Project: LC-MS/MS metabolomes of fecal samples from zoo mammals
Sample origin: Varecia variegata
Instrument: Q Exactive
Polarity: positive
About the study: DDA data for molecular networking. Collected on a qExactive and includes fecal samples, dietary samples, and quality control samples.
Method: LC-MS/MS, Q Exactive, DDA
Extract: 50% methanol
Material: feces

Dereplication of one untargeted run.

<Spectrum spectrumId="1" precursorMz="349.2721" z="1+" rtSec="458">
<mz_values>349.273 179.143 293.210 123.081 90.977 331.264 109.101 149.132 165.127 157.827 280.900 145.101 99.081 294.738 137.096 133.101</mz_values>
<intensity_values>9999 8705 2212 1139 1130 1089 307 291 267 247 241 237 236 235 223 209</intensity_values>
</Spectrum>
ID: Composition C22H37O3+; not identified further.
Annotated peaks: 349.273 = C22H37O3+ precursor; 331.264 = C22H35O2+ (loss of H2O); 179.143 = C12H19O+; 123.081 = C8H11O+

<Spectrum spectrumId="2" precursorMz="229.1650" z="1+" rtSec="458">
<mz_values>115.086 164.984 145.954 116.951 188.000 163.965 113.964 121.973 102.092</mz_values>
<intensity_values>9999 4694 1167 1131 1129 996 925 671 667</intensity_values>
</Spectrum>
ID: Composition C10H21N4O2+; not identified further.
Annotated peaks: 115.086 = C5H11N2O+; 102.092 = C5H12NO+

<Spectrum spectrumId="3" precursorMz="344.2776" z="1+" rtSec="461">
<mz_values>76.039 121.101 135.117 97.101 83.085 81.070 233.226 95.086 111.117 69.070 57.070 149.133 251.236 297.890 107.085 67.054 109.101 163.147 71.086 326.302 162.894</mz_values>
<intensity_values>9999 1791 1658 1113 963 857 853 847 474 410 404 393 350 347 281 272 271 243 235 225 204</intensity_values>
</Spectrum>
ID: Composition C19H38NO4+; not identified further.
Annotated peaks: 233.226 = C17H29+; 135.117 = C10H15+; 121.101 = C9H13+; 111.117 = C8H15+; 97.101 = C7H13+; 95.086 = C7H11+; 83.085 = C6H11+; 81.070 = C6H9+; 76.039 = C2H6NO2+; 69.070 = C5H9+; 57.070 = C4H9+

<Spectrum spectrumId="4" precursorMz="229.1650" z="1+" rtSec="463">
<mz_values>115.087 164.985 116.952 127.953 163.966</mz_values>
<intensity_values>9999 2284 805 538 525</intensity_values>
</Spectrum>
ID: Composition C10H21N4O2+; not identified further.
Annotated peaks: 115.087 = C5H11N2O+

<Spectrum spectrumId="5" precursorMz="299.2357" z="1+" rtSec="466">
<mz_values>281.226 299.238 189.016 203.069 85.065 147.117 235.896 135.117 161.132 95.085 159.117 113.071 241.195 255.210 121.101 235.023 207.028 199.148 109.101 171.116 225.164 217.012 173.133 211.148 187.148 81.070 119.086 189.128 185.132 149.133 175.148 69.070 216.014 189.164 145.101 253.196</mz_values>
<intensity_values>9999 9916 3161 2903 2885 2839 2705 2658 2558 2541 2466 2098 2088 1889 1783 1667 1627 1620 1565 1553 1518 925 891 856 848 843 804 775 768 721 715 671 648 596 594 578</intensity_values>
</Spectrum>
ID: Composition C21H31O+; not identified further.
Annotated peaks: 299.238 = C21H31O+ precursor; 281.226 = C21H29+ (loss of H2O); 255.210 = C19H27+ (loss of C2H4O); 253.196 = C19H25+ (loss of C2H6O); 241.195 = C18H25+ (loss of C3H6O); 225.164 = C17H21+ (loss of C4H10O); 211.148 = C16H19+ (loss of C5H12O); 199.148 = C15H19+; 189.164 = C14H21+; 189.128 = C13H17O+; 187.148 = C14H19+; 185.132 = C14H17+; 175.148 = C13H19+; 171.116 = C13H15+; 161.132 = C12H17+; 159.117 = C12H15+; 149.133 = C11H17+; 147.117 = C11H15+; 145.101 = C11H13+; 135.117 = C10H15+; 121.101 = C9H13+; 119.086 = C9H11+; 109.101 = C8H13+; 95.085 = C7H11+; 85.065 = C5H9O+; 81.070 = C6H9+; 69.070 = C5H9+
Structure candidates, most likely first: 5beta-pregnan-3,20-dione, CC(=O)C1CCC2C3CCC4CC(=O)CCC4(C)C3CCC12C as [M+H-H2O]+, p=0.46; CC(=O)C1CCC2C3C=CC4=CCCCC4(C)C3CCC12C as [M+H]+, p=0.18; CC(=O)C1CCC2C3CC=C4CCCCC4(C)C3C(O)CC12C as [M+H-H2O]+, p=0.13; not listed, p=0.23

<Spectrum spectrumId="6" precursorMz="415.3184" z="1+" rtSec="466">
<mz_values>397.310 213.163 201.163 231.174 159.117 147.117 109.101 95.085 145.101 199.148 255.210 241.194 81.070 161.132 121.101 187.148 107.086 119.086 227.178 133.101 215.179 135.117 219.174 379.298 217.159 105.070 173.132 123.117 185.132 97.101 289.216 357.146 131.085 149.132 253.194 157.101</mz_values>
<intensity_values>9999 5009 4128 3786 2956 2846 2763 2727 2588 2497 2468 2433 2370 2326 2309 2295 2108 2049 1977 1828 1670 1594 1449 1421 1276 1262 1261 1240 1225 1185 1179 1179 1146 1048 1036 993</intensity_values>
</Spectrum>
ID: Composition C27H43O3+; not identified further.
Annotated peaks: 397.310 = C27H41O2+ (loss of H2O); 289.216 = C19H29O2+; 255.210 = C19H27+; 253.194 = C19H25+; 241.194 = C18H25+; 231.174 = C16H23O+; 227.178 = C17H23+; 219.174 = C15H23O+; 217.159 = C15H21O+; 215.179 = C16H23+; 213.163 = C16H21+; 201.163 = C15H21+; 199.148 = C15H19+; 187.148 = C14H19+; 185.132 = C14H17+; 173.132 = C13H17+; 161.132 = C12H17+; 159.117 = C12H15+; 157.101 = C12H13+; 149.132 = C11H17+; 147.117 = C11H15+; 145.101 = C11H13+; 135.117 = C10H15+; 133.101 = C10H13+; 131.085 = C10H11+; 123.117 = C9H15+; 121.101 = C9H13+; 119.086 = C9H11+; 109.101 = C8H13+; 107.086 = C8H11+; 105.070 = C8H9+; 97.101 = C7H13+; 95.085 = C7H11+; 81.070 = C6H9+

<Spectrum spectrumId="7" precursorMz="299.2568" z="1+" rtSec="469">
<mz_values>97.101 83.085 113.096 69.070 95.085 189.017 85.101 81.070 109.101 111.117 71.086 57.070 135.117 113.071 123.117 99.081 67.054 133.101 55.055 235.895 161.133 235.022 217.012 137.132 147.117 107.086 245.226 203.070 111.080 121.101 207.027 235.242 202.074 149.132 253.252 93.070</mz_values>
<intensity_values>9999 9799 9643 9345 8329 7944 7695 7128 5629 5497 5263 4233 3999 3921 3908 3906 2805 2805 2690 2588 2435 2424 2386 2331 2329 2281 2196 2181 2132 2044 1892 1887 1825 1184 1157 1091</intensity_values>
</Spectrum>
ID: Composition C18H35O3+; not identified further.
Annotated peaks: 253.252 = C17H33O+ (loss of CH2O2); 245.226 = C18H29+ (loss of 3 H2O); 235.242 = C17H31+ (loss of CH2O2 + H2O); 161.133 = C12H17+; 149.132 = C11H17+; 147.117 = C11H15+; 137.132 = C10H17+; 135.117 = C10H15+; 133.101 = C10H13+; 123.117 = C9H15+; 121.101 = C9H13+; 113.096 = C7H13O+; 111.117 = C8H15+; 111.080 = C7H11O+; 109.101 = C8H13+; 107.086 = C8H11+; 99.081 = C6H11O+; 97.101 = C7H13+; 95.085 = C7H11+; 93.070 = C7H9+; 85.101 = C6H13+; 83.085 = C6H11+; 81.070 = C6H9+; 71.086 = C5H11+; 69.070 = C5H9+; 67.054 = C5H7+; 57.070 = C4H9+; 55.055 = C4H7+

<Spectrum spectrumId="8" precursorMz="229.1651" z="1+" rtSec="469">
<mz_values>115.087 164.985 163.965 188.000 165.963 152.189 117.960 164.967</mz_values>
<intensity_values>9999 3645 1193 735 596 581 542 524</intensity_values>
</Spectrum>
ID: Composition C10H21N4O2+; not identified further.
Annotated peaks: 115.087 = C5H11N2O+

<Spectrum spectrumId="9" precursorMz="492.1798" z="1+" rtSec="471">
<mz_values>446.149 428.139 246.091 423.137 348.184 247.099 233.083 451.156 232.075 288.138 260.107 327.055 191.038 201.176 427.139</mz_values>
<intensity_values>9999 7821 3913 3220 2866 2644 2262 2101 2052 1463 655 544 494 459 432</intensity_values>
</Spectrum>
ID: No annotation.

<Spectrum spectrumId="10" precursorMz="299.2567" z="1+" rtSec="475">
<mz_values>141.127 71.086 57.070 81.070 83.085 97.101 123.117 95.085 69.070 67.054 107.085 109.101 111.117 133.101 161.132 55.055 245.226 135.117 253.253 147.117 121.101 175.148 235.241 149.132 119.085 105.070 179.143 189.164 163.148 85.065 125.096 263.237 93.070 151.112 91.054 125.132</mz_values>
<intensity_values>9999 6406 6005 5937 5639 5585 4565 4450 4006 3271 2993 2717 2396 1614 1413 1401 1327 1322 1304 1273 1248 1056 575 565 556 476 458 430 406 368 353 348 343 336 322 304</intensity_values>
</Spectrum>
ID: Composition C18H35O3+; not identified further.
Annotated peaks: 253.253 = C17H33O+ (loss of CH2O2); 245.226 = C18H29+ (loss of 3 H2O); 235.241 = C17H31+ (loss of CH2O2 + H2O); 163.148 = C12H19+; 161.132 = C12H17+; 149.132 = C11H17+; 147.117 = C11H15+; 141.127 = C9H17O+; 135.117 = C10H15+; 133.101 = C10H13+; 123.117 = C9H15+; 121.101 = C9H13+; 119.085 = C9H11+; 111.117 = C8H15+; 109.101 = C8H13+; 107.085 = C8H11+; 105.070 = C8H9+; 97.101 = C7H13+; 95.085 = C7H11+; 83.085 = C6H11+; 81.070 = C6H9+; 71.086 = C5H11+; 69.070 = C5H9+; 67.054 = C5H7+; 57.070 = C4H9+; 55.055 = C4H7+

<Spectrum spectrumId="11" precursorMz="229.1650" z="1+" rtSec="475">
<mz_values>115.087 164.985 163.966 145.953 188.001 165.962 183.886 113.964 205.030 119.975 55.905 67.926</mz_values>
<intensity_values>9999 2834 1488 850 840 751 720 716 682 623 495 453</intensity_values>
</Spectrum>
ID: Composition C10H21N4O2+; not identified further.
Annotated peaks: 115.087 = C5H11N2O+

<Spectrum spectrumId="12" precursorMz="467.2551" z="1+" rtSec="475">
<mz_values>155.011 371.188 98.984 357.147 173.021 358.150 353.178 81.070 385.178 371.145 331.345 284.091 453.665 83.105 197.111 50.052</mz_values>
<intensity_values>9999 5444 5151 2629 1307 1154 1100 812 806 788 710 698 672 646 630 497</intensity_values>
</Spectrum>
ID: Unknown.

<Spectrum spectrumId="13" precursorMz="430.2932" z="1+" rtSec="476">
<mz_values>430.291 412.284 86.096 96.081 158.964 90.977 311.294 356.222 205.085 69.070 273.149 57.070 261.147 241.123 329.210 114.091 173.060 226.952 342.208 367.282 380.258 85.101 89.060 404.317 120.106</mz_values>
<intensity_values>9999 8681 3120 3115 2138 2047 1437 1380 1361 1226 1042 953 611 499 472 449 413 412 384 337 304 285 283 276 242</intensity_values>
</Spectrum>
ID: No confident match or formula.

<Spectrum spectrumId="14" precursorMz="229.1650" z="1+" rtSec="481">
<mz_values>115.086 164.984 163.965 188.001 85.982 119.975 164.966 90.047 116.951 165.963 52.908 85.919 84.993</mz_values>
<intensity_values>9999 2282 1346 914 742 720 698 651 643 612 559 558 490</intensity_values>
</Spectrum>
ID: Composition C10H21N4O2+; not identified further.
Annotated peaks: 115.086 = C5H11N2O+

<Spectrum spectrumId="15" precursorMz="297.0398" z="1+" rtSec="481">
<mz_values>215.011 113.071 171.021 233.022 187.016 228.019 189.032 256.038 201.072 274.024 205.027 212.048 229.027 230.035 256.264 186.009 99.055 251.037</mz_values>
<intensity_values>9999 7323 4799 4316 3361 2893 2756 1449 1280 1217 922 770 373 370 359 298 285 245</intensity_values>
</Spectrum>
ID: No annotation.

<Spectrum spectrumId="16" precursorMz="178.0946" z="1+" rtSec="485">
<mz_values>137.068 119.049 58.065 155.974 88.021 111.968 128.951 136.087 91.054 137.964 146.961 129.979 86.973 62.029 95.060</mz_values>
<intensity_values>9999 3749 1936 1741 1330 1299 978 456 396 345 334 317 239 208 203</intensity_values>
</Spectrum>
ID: Not annotated.

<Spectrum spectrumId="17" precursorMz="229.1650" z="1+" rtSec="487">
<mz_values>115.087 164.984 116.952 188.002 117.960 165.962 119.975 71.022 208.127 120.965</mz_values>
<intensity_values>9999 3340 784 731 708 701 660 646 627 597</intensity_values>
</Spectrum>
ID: Composition C10H21N4O2+; not identified further.
Annotated peaks: 115.087 = C5H11N2O+

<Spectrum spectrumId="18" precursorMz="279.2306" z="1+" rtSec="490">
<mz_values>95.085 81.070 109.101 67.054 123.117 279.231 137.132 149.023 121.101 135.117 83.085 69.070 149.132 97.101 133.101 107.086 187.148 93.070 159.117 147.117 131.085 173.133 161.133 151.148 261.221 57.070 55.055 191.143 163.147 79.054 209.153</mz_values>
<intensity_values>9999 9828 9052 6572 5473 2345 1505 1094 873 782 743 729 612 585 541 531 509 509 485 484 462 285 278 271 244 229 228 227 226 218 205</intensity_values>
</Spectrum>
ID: Composition C18H31O2+; not identified further. Likely class: Fatty Acyls.
Annotated peaks: 279.231 = C18H31O2+ precursor; 149.132 = C11H17+; 147.117 = C11H15+; 137.132 = C10H17+; 135.117 = C10H15+; 133.101 = C10H13+; 131.085 = C10H11+; 123.117 = C9H15+; 121.101 = C9H13+; 109.101 = C8H13+; 107.086 = C8H11+; 97.101 = C7H13+; 95.085 = C7H11+; 93.070 = C7H9+; 83.085 = C6H11+; 81.070 = C6H9+; 69.070 = C5H9+; 67.054 = C5H7+
